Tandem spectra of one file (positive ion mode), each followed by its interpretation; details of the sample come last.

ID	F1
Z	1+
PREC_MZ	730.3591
{56.0501, 4}; {61.0112, 2}; {70.0656, 100} = C4H8N+; {84.0448, 2}; {84.0812, 11} = C5H10N+
{129.1024, 3}; {130.0864, 4}; {147.1128, 3}; {167.0816, 5} = C8H11N2O2+; {217.1335, 3}
{244.1657, 11} = C11H22N3O3+; {488.2871, 3}; {730.3595, 59} = C35H52N7O8S+ (precursor)
ID: Composition C35H52N7O8S+; not identified further. Estimated probability 0.99. Observed at 2.4 min. CE 57.

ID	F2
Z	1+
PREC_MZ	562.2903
{56.0501, 15} = C3H6N+; {61.0112, 13} = C2H5S+; {70.0657, 100} = C4H8N+; {74.0606, 13} = C3H8NO+; {104.0532, 19} = C4H10NS+
{112.0761, 4}; {130.0865, 9} = C6H12NO2+; {141.0661, 4} = C6H9N2O2+; {175.1080, 3}; {185.0922, 7} = C8H13N2O3+
{203.1027, 4}; {229.1548, 98} = C11H21N2O3+; {316.1328, 8} = C13H22N3O4S+; {360.1954, 15} = C16H30N3O4S+; {562.2938, 2} = C24H44N5O8S+ (precursor)
ID: Ion C24H44N5O8S+, likely [M+H]+ of C24H43N5O8S; structure open. Estimated probability 0.95. Observed at 2.4 min. CE 57.
Ranked candidates for C24H43N5O8S [M+H]+: CSCCC(NC(=O)C(NC(=O)C(N)C(C)O)C(C)O)C(=O)N1CCCC1C(=O)NC(CC(C)C)C(=O)O (in silico) (7%); CCC(C)C(NC(=O)C1CCCN1C(=O)C(CCSC)NC(=O)C(NC(=O)C(N)C(C)O)C(C)O)C(=O)O (in silico) (5%); something else (88%)

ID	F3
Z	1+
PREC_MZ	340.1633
{57.9932, 4} = CNO2+; {58.0656, 19} = C3H8N+; {70.0657, 4} = C4H8N+; {137.1274, 4}; {212.0058, 4}
{241.1534, 7}; {340.1638, 100} = C14H27KN3O4+ (precursor)
ID: Ion C14H27KN3O4+, likely [M+K]+ of C14H27N3O4; structure open. Another ion of the same compound would help confirm this. Estimated probability 0.92. Observed at 2.4 min. CE 57.

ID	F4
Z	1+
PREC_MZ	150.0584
{56.0501, 100} = C3H6N+ (loss of C2H6O2S); {61.0112, 86} = C2H5S+ (loss of C3H7NO2); {74.0242, 8} = C2H4NO2+ (loss of C3H8S); {74.0606, 6} = C3H8NO+ (loss of C2H4OS); {84.0450, 3} = C4H6NO+ (loss of CH6OS)
{85.0288, 3} = C4H5O2+ (loss of CH7NS); {87.0267, 12} = C4H7S+ (loss of CH5NO2); {102.0553, 22} = C4H8NO2+ (loss of CH4S); {104.0532, 71} = C4H10NS+ (loss of CH2O2); {133.0320, 45} = C5H9O2S+ (loss of NH3)
{150.0584, 8} = C5H12NO2S+ (precursor)
ID: [M+H]+ of Methionine (C5H11NO2S); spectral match. CSCCC(N)C(=O)O Regioisomers cannot be ruled out by MS2. Observed at 2.4 min. CE 57.

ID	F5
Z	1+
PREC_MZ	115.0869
{70.0657, 100} = C4H8N+ (loss of CH3NO); {97.0765, 6} = C5H9N2+ (loss of H2O); {115.0869, 11} = C5H11N2O+ (precursor)
ID: Composition C5H11N2O+; not identified further. Estimated probability 1.00. Observed at 2.4 min. CE 57.
Ranked candidates: 3-aminopiperidin-2-one, NC1CCCNC1=O as [M+H]+ (34%); Ornithine, NCCCC(N)C(=O)O as [M+H-H2O]+ (28%); prolinamide, NC(=O)C1CCCN1 as [M+H]+ (7%); something else (31%)

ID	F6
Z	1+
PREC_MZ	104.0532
{56.0501, 34} = C3H6N+ (loss of CH4S); {61.0112, 100} = C2H5S+ (loss of C2H5N)
ID: Composition C4H10NS+; not identified further. Possibly formed in the source. Estimated probability 1.00. Observed at 2.4 min. CE 57.

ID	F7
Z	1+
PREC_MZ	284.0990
{110.0352, 6} = C4H4N3O+; {128.0456, 3}; {135.0302, 7} = C5H3N4O+; {152.0567, 100} = C5H6N5O+; {153.0407, 19} = C5H5N4O2+
ID: Ion C10H14N5O5+, likely [M+H]+ of C10H13N5O5; structure open. Estimated probability 1.00. Observed at 2.4 min. CE 57.
Ranked candidates for C10H13N5O5 [M+H]+: Guanosine, Nc1nc2c(ncn2C2OC(CO)C(O)C2O)c(=O)[nH]1 (43%); something else (57%)

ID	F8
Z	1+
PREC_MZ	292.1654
{53.0392, 2}; {56.0499, 3} = C3H6N+; {67.0547, 5} = C5H7+; {73.0434, 2}; {79.0548, 3} = C6H7+
{84.0813, 32} = C5H10N+; {85.0401, 35} = C3H5N2O+; {86.0970, 1}; {91.0547, 16} = C7H7+; {95.0495, 6} = C6H7O+
{107.0495, 48} = C7H7O+; {111.9652, 1}; {112.0759, 7} = C6H10NO+; {113.0347, 5} = C4H5N2O2+; {114.0426, 3}
{119.0494, 5} = C8H7O+; {129.1024, 4} = C6H13N2O+; {135.0676, 3}; {136.0760, 19} = C8H10NO+; {146.0597, 9} = C9H8NO+
{163.0868, 2} = C9H11N2O+; {169.0974, 5} = C8H13N2O2+; {173.0710, 2} = C10H9N2O+; {202.1226, 6} = C13H16NO+ (loss of C2H6N2O2); {247.1450, 6} = C14H19N2O2+ (loss of CH3NO)
{275.1122, 1}; {275.1391, 44} = C15H19N2O3+ (loss of NH3); {292.1659, 100} = C15H22N3O3+ (precursor)
ID: Composition C15H22N3O3+; not identified further. Class: Carboxylic acids and derivatives. Estimated probability 0.99. Observed at 2.4 min. CE 57.

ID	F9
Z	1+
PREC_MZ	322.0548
{55.0548, 13} = C4H7+; {56.0498, 2}; {57.0576, 3}; {72.0813, 57} = C4H10N+; {91.0545, 2}
{93.0700, 2}; {103.0546, 17}; {120.0810, 81} = C8H10N+; {157.0974, 2}; {166.0865, 5}
{190.0125, 9} = C5H5KN5O+; {219.1495, 31}; {223.1077, 22}; {247.1446, 16}; {322.0548, 100} = C10H13KN5O5+ (precursor)
ID: Ion C10H13KN5O5+, likely [M+K]+ of C10H13N5O5; structure open. Another ion of the same compound would help confirm this. Estimated probability 0.93. Observed at 2.4 min. CE 57.

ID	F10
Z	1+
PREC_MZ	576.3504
{56.0500, 7} = C3H6N+; {68.0500, 6} = C4H6N+; {70.0656, 95} = C4H8N+; {81.0452, 6} = C4H5N2+; {82.0530, 4}
{83.0608, 26} = C4H7N2+; {84.0812, 2}; {86.0969, 11} = C5H12N+; {93.0451, 17} = C5H5N2+; {95.0607, 21} = C5H7N2+
{110.0715, 100} = C5H8N3+; {116.0709, 15} = C5H10NO2+; {138.0665, 3}; {178.1339, 28} = C10H16N3+; {183.1492, 17} = C10H19N2O+
{206.1284, 2}; {211.1441, 22} = C11H19N2O2+; {223.1554, 18}; {251.1503, 37}; {326.2075, 43} = C16H28N3O4+
{439.2922, 3}; {461.2874, 18} = C23H37N6O4+; {576.3510, 51} = C28H46N7O6+ (precursor)
ID: Ion C28H46N7O6+, likely [M+H]+ of C28H45N7O6; structure open. Estimated probability 0.97. Observed at 2.4 min. CE 57.
Ranked candidates for C28H45N7O6 [M+H]+: CC(C)CC(NC(=O)C1CCCN1C(=O)C(CC(C)C)NC(=O)C(N)Cc1cnc[nH]1)C(=O)N1CCCC1C(=O)O (30%); CC(C)CC(N)C(=O)NC(Cc1cnc[nH]1)C(=O)N1CCCC1C(=O)NC(CC(C)C)C(=O)N1CCCC1C(=O)O (in silico) (4%); something else (66%)

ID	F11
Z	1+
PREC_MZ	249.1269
{55.0549, 19} = C4H7+; {56.0501, 4} = C3H6N+; {57.0578, 4}; {61.0113, 2}; {72.0813, 100} = C4H10N+ valine immonium
{104.0531, 5} = C4H10NS+; {133.0319, 3} = C5H9O2S+; {150.0585, 20} = C5H12NO2S+ (loss of C5H9NO); {249.1271, 11} = C10H21N2O3S+ (precursor)
ID: C10H20N2O3S, [M+H]+, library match (level 2). SMILES CSCCC(NC(=O)C(N)C(C)C)C(=O)O. Observed at 2.4 min. CE 57.

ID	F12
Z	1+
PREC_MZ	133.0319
{53.0392, 4}; {57.0341, 4} = C3H5O+ (loss of C2H4OS); {58.9956, 14} = C2H3S+ (loss of C3H6O2); {59.9670, 4}; {61.0113, 81} = C2H5S+ (loss of C3H4O2)
{70.9958, 4} = C3H3S+ (loss of C2H6O2); {72.0034, 12}; {74.9905, 5} = C2H3OS+ (loss of C3H6O); {75.0269, 4} = C3H7S+ (loss of C2H2O2); {77.0062, 5} = C2H5OS+ (loss of C3H4O)
{85.0111, 7} = C4H5S+ (loss of CH4O2); {85.0288, 11} = C4H5O2+ (loss of CH4S); {86.0969, 3}; {87.0268, 100} = C4H7S+ (loss of CH2O2); {87.1002, 12}
{91.0216, 4}; {105.0009, 5} = C3H5O2S+ (loss of C2H4); {105.0370, 4} = C4H9OS+ (loss of CO); {133.0320, 37} = C5H9O2S+ (precursor)
ID: Composition C5H9O2S+; not identified further. Estimated probability 1.00. Observed at 2.4 min. CE 57.

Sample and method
Acquired on: Thermo Q Exactive HF hybrid Orbitrap
Material: bacterial growth medium
Medium: Brain Heart Infusion
Treatment: Dextromethorphanhydrobromidemonohydrate
Dose: 20 µM
Run type: medium control
This injection: sample source: bacterial growth media
Data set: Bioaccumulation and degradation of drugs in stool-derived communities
